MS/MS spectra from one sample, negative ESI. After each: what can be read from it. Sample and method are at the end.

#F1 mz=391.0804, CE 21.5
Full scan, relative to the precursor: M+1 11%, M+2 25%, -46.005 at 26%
**50-100%** 175.0390 [C10H7O3-],355.1033 [C16H19O9- loss of HCl]
**15-50%** 102.9553,193.0499 [C10H9O4-]
**0-15%** 69.8828,112.9842,183.1017 [C10H15O3-],185.0809 [C9H13O4-],217.0504,235.0607 [C12H11O5-],238.9314
Interpretation: The ion is C16H20ClO9-. Confidence 0.98. Retention 0.9 min.

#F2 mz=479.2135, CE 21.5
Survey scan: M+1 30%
**50-100%** 433.2077 [C20H33O10- loss of CH2O2]
**15-50%** 89.0228,149.0444 [C5H9O5-],301.1656 [C15H25O6-]
**0-15%** 71.0123,101.0231,131.0335,158.9747,191.0560 [C7H11O6-]
Interpretation: The ion is C21H35O12-. Confidence 1.00. Retention 1.0 min.

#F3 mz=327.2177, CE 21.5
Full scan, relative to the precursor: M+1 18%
**50-100%** 327.2174 [C18H31O5- (precursor)]
**15-50%** 171.1016 [C9H15O3-]
**0-15%** 137.0957,155.1065,185.1176 [C10H17O3-],197.1174 [C11H17O3-],201.1119,209.1177 [C12H17O3-],213.1121 [C11H17O4-],227.1278 [C12H19O4-],291.1965 [C18H27O3- loss of 2 H2O],309.1714,309.2067 [C18H29O4- loss of H2O],310.1091
Interpretation: The ion is C18H31O5-. Confidence 1.00. Retention 1.0 min.

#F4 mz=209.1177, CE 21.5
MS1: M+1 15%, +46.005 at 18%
**50-100%** 209.1178 [C12H17O3- (precursor)]
**0-15%** 176.8581,177.0910 [C11H13O2- loss of CH4O],177.8590,179.1068 [C11H15O2- loss of CH2O],195.1019 [C11H15O3- loss of CH2]
Interpretation: The ion is C12H17O3-. Possibly formed in the source. Confidence 0.91. Retention 1.1 min.

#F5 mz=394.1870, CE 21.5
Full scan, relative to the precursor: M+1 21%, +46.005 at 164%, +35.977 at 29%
**50-100%** 334.1660 [C18H24NO5- loss of C2H4O2]
**0-15%** 99.0073,394.1864 [C20H28NO7- (precursor)]
Interpretation: Best ion formula, uncertain: C20H28NO7-. Confidence 0.78. Retention 1.2 min.

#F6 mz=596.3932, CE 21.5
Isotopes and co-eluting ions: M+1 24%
**50-100%** 536.3726 [C27H55NO7P- loss of C2H4O2]
**15-50%** 311.2962 [C20H39O2-]
**0-15%** 234.9190,235.2954
Interpretation: The ion is C29H59NO9P-. Confidence 0.97. Retention 6.4 min.

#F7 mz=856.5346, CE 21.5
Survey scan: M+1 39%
**50-100%** 796.5127 [C43H75NO10P- loss of C2H4O2]
**15-50%** 279.2323 [C18H31O2-],309.2077 [C18H29O4-]
**0-15%** 61.9900,106.0263,163.8591,169.0040,298.6943,381.1128 [C25H17O4-],409.3994,447.8658,545.8271,757.4742,810.5291 [C44H77NO10P- loss of CH2O2]
Interpretation: The ion is C45H79NO12P-. Likely class: Glycerophospholipids. Confidence 0.99. Retention 6.6 min.

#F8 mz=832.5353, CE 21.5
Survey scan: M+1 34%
**50-100%** 772.5137 [C41H75NO10P- loss of C2H4O2]
**15-50%** 255.2322 [C16H31O2-],309.2068 [C18H29O4-]
**0-15%** 66.9741,209.1167,291.1958 [C18H27O3-],323.2218 [C19H31O4-],480.3114,784.3116,786.5259 [C42H77NO10P- loss of CH2O2]
Interpretation: The ion is C43H79NO12P-. Likely class: Glycerophospholipids. Confidence 0.99. Retention 7.6 min.

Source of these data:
Sample origin: Solanum lycopersicum
Mass spectrometer: Thermo Q Exactive Plus Orbitrap
Study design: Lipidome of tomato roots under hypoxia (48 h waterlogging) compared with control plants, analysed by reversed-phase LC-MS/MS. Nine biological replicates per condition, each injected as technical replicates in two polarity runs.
Material: roots
Method: C30 reversed phase, negative mode
Treatment: hypoxia (48 h waterlogging)
Extract: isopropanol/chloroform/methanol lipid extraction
Strain: Moneymaker
Study: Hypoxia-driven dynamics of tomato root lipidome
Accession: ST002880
